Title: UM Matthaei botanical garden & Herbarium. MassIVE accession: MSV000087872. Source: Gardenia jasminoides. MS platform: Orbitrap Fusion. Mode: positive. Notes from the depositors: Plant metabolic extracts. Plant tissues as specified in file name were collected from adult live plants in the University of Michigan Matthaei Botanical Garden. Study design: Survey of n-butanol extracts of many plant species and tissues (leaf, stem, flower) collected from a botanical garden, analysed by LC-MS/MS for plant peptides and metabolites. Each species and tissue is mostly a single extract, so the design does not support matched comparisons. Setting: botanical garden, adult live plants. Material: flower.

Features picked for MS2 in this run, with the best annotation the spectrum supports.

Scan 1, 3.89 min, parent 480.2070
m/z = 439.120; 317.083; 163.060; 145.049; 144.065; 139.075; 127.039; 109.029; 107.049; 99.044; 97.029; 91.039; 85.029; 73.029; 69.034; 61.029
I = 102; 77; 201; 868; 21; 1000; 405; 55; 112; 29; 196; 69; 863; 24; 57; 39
ion = -; -; C6H11O5+; C6H9O4+; -; C8H11O2+; C6H7O3+; C6H5O2+; C7H7O+; -; C5H5O2+; C3H7O3+; C4H5O2+; -; C4H5O+; -
Which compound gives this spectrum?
Likely formula C20H30O12 ([M+NH4]+, ion C20H34NO12+).
Ranked candidates for C20H30O12 [M+NH4]+: COc1cc(C)ccc1OC1OC(COC2OC(CO)C(O)C(O)C2O)C(O)C(O)C1O (in silico), p=16% | Cc1cc(OC2OC(CO)C(O)C(O)C2O)c(OC2OC(CO)C(O)C(O)C2O)cc1C, p=3% | something else, p=81%

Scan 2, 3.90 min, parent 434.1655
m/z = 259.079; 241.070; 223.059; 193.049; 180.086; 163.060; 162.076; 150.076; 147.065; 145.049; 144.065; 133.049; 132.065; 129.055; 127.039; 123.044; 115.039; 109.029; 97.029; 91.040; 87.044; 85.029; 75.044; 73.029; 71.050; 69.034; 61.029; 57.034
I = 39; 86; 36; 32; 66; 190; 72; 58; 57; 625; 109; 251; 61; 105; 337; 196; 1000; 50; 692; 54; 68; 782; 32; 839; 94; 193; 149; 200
ion = -; C11H13O6+; -; -; C6H14NO5+; C6H11O5+; C6H12NO4+; C5H12NO4+; C6H11O4+; C6H9O4+; -; C5H9O4+; -; C6H9O3+; C6H7O3+; C7H7O2+; C5H7O3+; C6H5O2+; C5H5O2+; C3H7O3+; C4H7O2+; C4H5O2+; -; C3H5O2+; C4H7O+; C4H5O+; C2H5O2+; C3H5O+
Best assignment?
Likely formula C18H24O11 ([M+NH4]+, ion C18H28NO11+). Likely class: Organooxygen compounds.
Ranked candidates for C18H24O11 [M+NH4]+: O=C(OC1OC(COC2OCC(O)C(O)C2O)C(O)C(O)C1O)c1ccccc1, p=49% | Paeonicluside, O=Cc1ccccc1OC1OC(COC2OCC(O)C(O)C2O)C(O)C(O)C1O, p=7% | something else, p=44%

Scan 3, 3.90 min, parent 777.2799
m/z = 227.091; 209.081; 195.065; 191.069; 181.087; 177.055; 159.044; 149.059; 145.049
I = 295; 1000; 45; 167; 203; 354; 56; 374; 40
ion = C11H15O5+; C11H13O4+; C10H11O4+; C11H11O3+; C10H13O3+; C10H9O3+; C10H7O2+; C9H9O2+; -
Which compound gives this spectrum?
Ion formula C34H49O20+; adduct and structure open.
Ranked candidates for C17H24O10 [2M+H]+: Verbenalin, COC(=O)C1=COC(OC2OC(CO)C(O)C(O)C2O)C2C(C)CC(=O)C12, p=14% | COC(=O)C1=COC(OC2OC(CO)C(O)C(O)C2O)C2=C(CO)CCC12, p=12% | COC(=O)C1=COC(OC2OC(CO)C(O)C(O)C2O)C2=C(C)C(O)CC12, p=4% | something else, p=70%

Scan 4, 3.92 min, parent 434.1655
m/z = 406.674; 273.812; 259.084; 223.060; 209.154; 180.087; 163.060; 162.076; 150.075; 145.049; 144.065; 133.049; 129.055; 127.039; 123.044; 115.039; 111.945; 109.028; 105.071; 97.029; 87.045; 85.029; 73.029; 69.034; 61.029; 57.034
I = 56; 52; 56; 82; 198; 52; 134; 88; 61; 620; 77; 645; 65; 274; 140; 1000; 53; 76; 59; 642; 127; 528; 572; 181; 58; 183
ion = -; -; -; C11H11O5+; C13H21O2+; C6H14NO5+; C6H11O5+; C6H12NO4+; C5H12NO4+; C6H9O4+; -; C5H9O4+; C6H9O3+; C6H7O3+; C7H7O2+; C5H7O3+; -; C6H5O2+; -; C5H5O2+; C4H7O2+; C4H5O2+; C3H5O2+; C4H5O+; C2H5O2+; C3H5O+
Identity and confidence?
Likely formula C18H24O11 ([M+NH4]+, ion C18H28NO11+).
Ranked candidates for C18H24O11 [M+NH4]+: O=C(OC1OC(COC2OCC(O)C(O)C2O)C(O)C(O)C1O)c1ccccc1, p=49% | Paeonicluside, O=Cc1ccccc1OC1OC(COC2OCC(O)C(O)C2O)C(O)C(O)C1O, p=7% | something else, p=44%

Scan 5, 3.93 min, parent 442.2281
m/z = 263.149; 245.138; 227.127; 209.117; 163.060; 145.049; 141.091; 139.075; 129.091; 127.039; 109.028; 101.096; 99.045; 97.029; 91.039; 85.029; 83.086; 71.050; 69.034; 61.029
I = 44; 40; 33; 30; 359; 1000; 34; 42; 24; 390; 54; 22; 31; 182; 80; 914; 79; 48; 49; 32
ion = C12H23O6+; C12H21O5+; -; -; C6H11O5+; C6H9O4+; -; C8H11O2+; -; C6H7O3+; C6H5O2+; -; -; C5H5O2+; C3H7O3+; C4H5O2+; C6H11+; C4H7O+; C4H5O+; -
Which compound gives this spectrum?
Likely formula C18H32O11 ([M+NH4]+, ion C18H36NO11+). Likely class: Fatty Acyls.

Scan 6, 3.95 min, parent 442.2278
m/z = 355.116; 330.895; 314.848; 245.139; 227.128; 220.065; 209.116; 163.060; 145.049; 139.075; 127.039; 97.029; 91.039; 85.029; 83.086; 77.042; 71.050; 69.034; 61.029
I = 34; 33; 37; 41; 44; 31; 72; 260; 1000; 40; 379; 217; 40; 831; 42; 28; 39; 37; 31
ion = -; -; -; C12H21O5+; C12H19O4+; -; C12H17O3+; C6H11O5+; C6H9O4+; C8H11O2+; C6H7O3+; C5H5O2+; C3H7O3+; C4H5O2+; C6H11+; -; -; -; -
Which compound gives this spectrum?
Likely formula C18H32O11 ([M+NH4]+, ion C18H36NO11+). Likely class: Fatty Acyls.

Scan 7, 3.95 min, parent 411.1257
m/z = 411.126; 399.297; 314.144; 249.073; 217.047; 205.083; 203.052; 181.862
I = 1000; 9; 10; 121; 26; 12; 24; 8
ion = C17H24NaO10+ (precursor); -; -; C11H14NaO5+; C10H10NaO4+; C10H14NaO3+; C6H12NaO6+; -
Best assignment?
Likely formula C17H24O10 ([M+Na]+, ion C17H24NaO10+).
Ranked candidates for C17H24O10 [M+Na]+: Verbenalin, COC(=O)C1=COC(OC2OC(CO)C(O)C(O)C2O)C2C(C)CC(=O)C12, p=16% | Geniposide, COC(=O)C1=COC(OC2OC(CO)C(O)C(O)C2O)C2C(CO)=CCC12, p=13% | COCC1=COC(OC2OC(CO)C(O)C(O)C2O)C2C1C(=O)C1OC12C, p=8% | Dehydrologanin, COC(=O)C1=COC(OC2OC(CO)C(O)C(O)C2O)C2C(C)C(=O)CC12, p=6% | something else, p=57%

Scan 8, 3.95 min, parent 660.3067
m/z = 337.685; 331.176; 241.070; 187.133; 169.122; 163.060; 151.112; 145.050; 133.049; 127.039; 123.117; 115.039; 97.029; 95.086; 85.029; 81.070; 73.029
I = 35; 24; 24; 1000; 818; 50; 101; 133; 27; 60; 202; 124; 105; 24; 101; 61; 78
ion = -; -; -; C10H19O3+; C10H17O2+; C6H11O5+; C10H15O+; C6H9O4+; -; C6H7O3+; C9H15+; C5H7O3+; C5H5O2+; -; C4H5O2+; C6H9+; C3H5O2+
Best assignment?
Likely formula C27H46O17 ([M+NH4]+, ion C27H50NO17+).

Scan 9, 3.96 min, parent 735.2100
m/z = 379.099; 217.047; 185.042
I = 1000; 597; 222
ion = C16H20NaO9+; C10H10NaO4+; C6H10NaO5+
What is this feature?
Ion formula C32H40NaO18+; adduct and structure open.

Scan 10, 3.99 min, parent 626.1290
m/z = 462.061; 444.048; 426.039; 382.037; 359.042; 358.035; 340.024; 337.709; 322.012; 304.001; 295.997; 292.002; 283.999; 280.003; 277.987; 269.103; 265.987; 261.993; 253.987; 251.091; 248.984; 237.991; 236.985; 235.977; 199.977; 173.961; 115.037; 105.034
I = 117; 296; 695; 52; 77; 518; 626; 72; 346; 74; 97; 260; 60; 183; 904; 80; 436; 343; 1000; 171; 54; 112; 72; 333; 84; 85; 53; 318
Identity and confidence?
Unassigned.

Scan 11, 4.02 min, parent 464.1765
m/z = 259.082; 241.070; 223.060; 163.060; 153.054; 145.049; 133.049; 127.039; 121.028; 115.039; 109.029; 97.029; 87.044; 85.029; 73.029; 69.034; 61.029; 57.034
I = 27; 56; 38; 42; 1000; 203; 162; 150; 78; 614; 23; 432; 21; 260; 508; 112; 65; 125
ion = C11H15O7+; C11H13O6+; C11H11O5+; C6H11O5+; C8H9O3+; C6H9O4+; C5H9O4+; C6H7O3+; C7H5O2+; C5H7O3+; C6H5O2+; C5H5O2+; C4H7O2+; C4H5O2+; C3H5O2+; C4H5O+; C2H5O2+; C3H5O+
Identity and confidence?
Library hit: Gaultherin; C19H26O12; [M+NH4]+; COC(=O)c1ccccc1OC1OC(COC2OCC(O)C(O)C2O)C(O)C(O)C1O. No standard was run, so an isomer is possible.

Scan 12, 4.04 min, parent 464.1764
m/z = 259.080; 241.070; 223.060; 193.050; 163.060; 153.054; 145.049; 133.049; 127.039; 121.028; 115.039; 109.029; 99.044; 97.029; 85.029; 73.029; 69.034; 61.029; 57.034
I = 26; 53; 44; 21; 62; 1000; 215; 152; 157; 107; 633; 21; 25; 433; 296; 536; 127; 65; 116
ion = -; C11H13O6+; C11H11O5+; C10H9O4+; C6H11O5+; C8H9O3+; C6H9O4+; C5H9O4+; C6H7O3+; C7H5O2+; C5H7O3+; C6H5O2+; C5H7O2+; C5H5O2+; C4H5O2+; C3H5O2+; C4H5O+; C2H5O2+; C3H5O+
Which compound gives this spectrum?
Neutral formula C19H26O12 ([M+NH4]+); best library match Gaultherin, SMILES COC(=O)c1ccccc1OC1OC(COC2OCC(O)C(O)C2O)C(O)C(O)C1O. Stereochemistry is not determined.
